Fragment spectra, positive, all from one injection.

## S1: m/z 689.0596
74.994 / 5
138.986 / 7
321.023 / 12
339.032 / 9 <C12H12NaO10+>
340.038 / 9
392.252 / 7
393.006 / 52 <C14H10NaO12+>
476.504 / 7
484.426 / 8
519.037 / 100 <C20H16NaO15+>
Assignment: C27H22NaO20+; most likely C27H22O20 as [M+Na]+. No structure assigned. This ion alone may not settle the call. RT 3.1 min.

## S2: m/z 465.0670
69.034 / 19 <C4H5O+>
85.029 / 5 <C4H5O2+>
103.062 / 2
121.029 / 3
127.039 / 9
157.806 / 2
165.938 / 3
183.059 / 2
189.025 / 2
221.008 / 3
277.034 / 100 <C13H9O7+>
283.747 / 3
303.013 / 43
321.025 / 3
336.673 / 5
336.729 / 3
465.065 / 3 <C20H17O13+ precursor>
Assignment: The ion is C20H17O13+. RT 3.1 min.

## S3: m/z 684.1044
69.034 / 21 <C4H5O+>
85.029 / 13 <C4H5O2+>
97.029 / 16 <C5H5O2+>
109.029 / 33 <C6H5O2+>
127.039 / 100
145.049 / 22 <C6H9O4+>
217.013 / 11
221.009 / 14
235.023 / 11 <C11H7O6+>
245.008 / 39
261.002 / 26
263.018 / 62 <C12H7O7+>
273.003 / 18
279.013 / 28 <C12H7O8+>
288.998 / 26
291.013 / 15 <C13H7O8+>
307.008 / 23 <C13H7O9+>
335.004 / 58
353.014 / 21 <C14H9O11+>
451.050 / 20 <C19H15O13+>
479.046 / 49 <C20H15O14+>
497.057 / 21 <C20H17O15+>
Assignment: C27H26NO20+; most likely C27H22O20 as [M+NH4]+. No structure assigned. RT 3.1 min.

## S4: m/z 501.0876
85.029 / 6 <C4H5O2+>
97.029 / 16 <C5H5O2+>
99.044 / 6 <C5H7O2+>
109.029 / 7 <C6H5O2+>
127.039 / 13
203.035 / 14 <C11H7O4+>
221.265 / 5
223.024 / 5 <C10H7O6+>
239.018 / 9 <C10H7O7+>
247.024 / 32 <C12H7O6+>
265.035 / 9 <C12H9O7+>
268.157 / 5
275.018 / 60 <C13H7O7+>
277.035 / 5 <C13H9O7+>
293.029 / 79 <C13H9O8+>
293.059 / 8
321.023 / 41 <C14H9O9+>
336.686 / 10
336.768 / 6
339.034 / 100 <C14H11O10+>
357.046 / 7 <C14H13O11+>
501.090 / 19 <C20H21O15+ precursor>
Assignment: The ion is C20H21O15+. RT 3.1 min.

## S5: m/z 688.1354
81.034 / 4
97.029 / 4 <C5H5O2+>
99.044 / 4 <C5H7O2+>
109.029 / 3
127.039 / 6
158.905 / 2
223.026 / 2
247.024 / 10 <C12H7O6+>
249.039 / 3
265.034 / 4 <C12H9O7+>
275.018 / 18 <C13H7O7+>
293.029 / 47 <C13H9O8+>
303.015 / 3
306.923 / 3
311.039 / 3
321.024 / 24 <C14H9O9+>
339.035 / 100 <C14H11O10+>
357.045 / 25 <C14H13O11+>
465.066 / 6 <C20H17O13+>
483.078 / 12 <C20H19O14+>
501.089 / 12 <C20H21O15+>
662.667 / 2
Assignment: The ion is C27H30NO20+. Likely class: Saccharolipids. RT 3.1 min.

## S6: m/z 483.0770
69.034 / 11 <C4H5O+>
81.034 / 26 <C5H5O+>
85.029 / 4 <C4H5O2+>
97.029 / 3 <C5H5O2+>
99.045 / 5 <C5H7O2+>
109.029 / 32 <C6H5O2+>
127.039 / 15
221.008 / 23
239.019 / 3 <C10H7O7+>
247.023 / 6 <C12H7O6+>
259.024 / 5 <C13H7O6+>
265.035 / 3 <C12H9O7+>
275.019 / 29 <C13H7O7+>
277.034 / 38 <C13H9O7+>
293.029 / 9 <C13H9O8+>
303.013 / 19
321.024 / 18 <C14H9O9+>
339.035 / 49 <C14H11O10+>
409.038 / 3
419.059 / 3 <C19H15O11+ (loss of CH2O2 + H2O)>
465.067 / 16 <C20H17O13+ (loss of H2O)>
483.077 / 100 <C20H19O14+ precursor>
Assignment: The ion is C20H19O14+. RT 3.5 min.

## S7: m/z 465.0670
69.034 / 18 <C4H5O+>
81.034 / 19 <C5H5O+>
99.044 / 13 <C5H7O2+>
109.029 / 7 <C6H5O2+>
123.044 / 23 <C7H7O2+>
127.039 / 24
199.060 / 14 <C9H11O5+>
221.008 / 41
259.024 / 8 <C13H7O6+>
271.060 / 33 <C15H11O5+>
275.019 / 12 <C13H7O7+>
277.034 / 100 <C13H9O7+>
279.050 / 9 <C13H11O7+>
293.030 / 5 <C13H9O8+>
297.061 / 6 <C13H13O8+>
303.014 / 35
303.047 / 5
319.046 / 7 <C15H11O8+>
321.024 / 10 <C14H9O9+>
325.056 / 7 <C14H13O9+>
419.061 / 6 <C19H15O11+ (loss of CH2O2)>
465.066 / 34 <C20H17O13+ precursor>
Assignment: The ion is C20H17O13+. Likely class: Tannins. RT 3.5 min.

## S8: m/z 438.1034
81.034 / 2
97.029 / 1
106.029 / 10 <C6H4NO+>
109.029 / 4 <C6H5O2+>
124.039 / 19 <C6H6NO2+>
127.039 / 4
153.018 / 21 <C7H5O4+>
166.050 / 2
171.029 / 1
250.071 / 17 <C12H12NO5+>
268.081 / 100 <C12H14NO6+>
402.081 / 1
420.092 / 6 <C19H18NO10+ (loss of H2O)>
438.103 / 12 <C19H20NO11+ precursor>
Assignment: The ion is C19H20NO11+. RT 3.7 min.

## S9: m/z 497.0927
69.034 / 12 <C4H5O+>
81.034 / 29 <C5H5O+>
85.029 / 7 <C4H5O2+>
109.029 / 36 <C6H5O2+>
127.039 / 16
199.060 / 6 <C9H11O5+>
221.008 / 41
235.024 / 14 <C11H7O6+>
247.024 / 10 <C12H7O6+>
253.034 / 6 <C11H9O7+>
275.019 / 40 <C13H7O7+>
277.034 / 10 <C13H9O7+>
289.034 / 10 <C14H9O7+>
293.028 / 8 <C13H9O8+>
303.013 / 17
307.044 / 8 <C14H11O8+>
321.024 / 11 <C14H9O9+>
335.039 / 13 <C15H11O9+>
353.050 / 25 <C15H13O10+>
419.061 / 11 <C19H15O11+ (loss of C2H6O3)>
479.083 / 6 <C21H19O13+ (loss of H2O)>
497.093 / 100 <C21H21O14+ precursor>
Assignment: The ion is C21H21O14+. RT 3.8 min.

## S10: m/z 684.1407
81.034 / 7 <C5H5O+>
99.045 / 3
109.029 / 10 <C6H5O2+>
127.039 / 6
199.060 / 5 <C9H11O5+>
221.008 / 12
235.023 / 9 <C11H7O6+>
275.019 / 9 <C13H7O7+>
277.034 / 26 <C13H9O7+>
289.034 / 4 <C14H9O7+>
293.029 / 3
303.013 / 9
307.044 / 4
321.023 / 7 <C14H9O9+>
335.039 / 9 <C15H11O9+>
353.050 / 24 <C15H13O10+>
419.061 / 11 <C19H15O11+>
433.075 / 3
447.056 / 8 <C20H15O12+>
465.067 / 10 <C20H17O13+>
479.082 / 19 <C21H19O13+>
497.093 / 100 <C21H21O14+>
Assignment: C28H30NO19+; most likely C28H26O19 as [M+NH4]+. No structure assigned. RT 3.8 min.

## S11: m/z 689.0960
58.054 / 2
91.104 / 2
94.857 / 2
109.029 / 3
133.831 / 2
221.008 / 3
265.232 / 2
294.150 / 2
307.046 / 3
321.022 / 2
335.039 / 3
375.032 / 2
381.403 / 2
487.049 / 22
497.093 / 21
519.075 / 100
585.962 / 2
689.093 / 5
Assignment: C28H26NaO19+; most likely C28H26O19 as [M+Na]+. No structure assigned. This ion alone may not settle the call. RT 3.8 min.

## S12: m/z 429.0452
53.039 / 3
81.034 / 18 <C5H5O+>
97.029 / 2
109.029 / 100 <C6H5O2+>
127.039 / 15
276.027 / 7
289.034 / 9 <C14H9O7+>
303.013 / 67
315.013 / 10
321.039 / 3
328.993 / 12
331.008 / 21
339.051 / 5 <C18H11O7+ (loss of C2H2O4)>
341.030 / 6 <C17H9O8+ (loss of C3H4O3)>
355.044 / 5 <C18H11O8+ (loss of C2H2O3)>
365.030 / 6
367.045 / 7 <C19H11O8+ (loss of CH2O3)>
383.039 / 5 <C19H11O9+ (loss of CH2O2)>
385.055 / 4 <C19H13O9+ (loss of CO2)>
393.024 / 4
411.035 / 12 <C20H11O10+ (loss of H2O)>
429.046 / 15 <C20H13O11+ precursor>
Assignment: The ion is C20H13O11+. RT 3.8 min.

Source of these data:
Organism or sample type: Cunonia capensis
Instrument: Orbitrap Fusion
Material: leaf
Setting: botanical garden, adult live plants
Project: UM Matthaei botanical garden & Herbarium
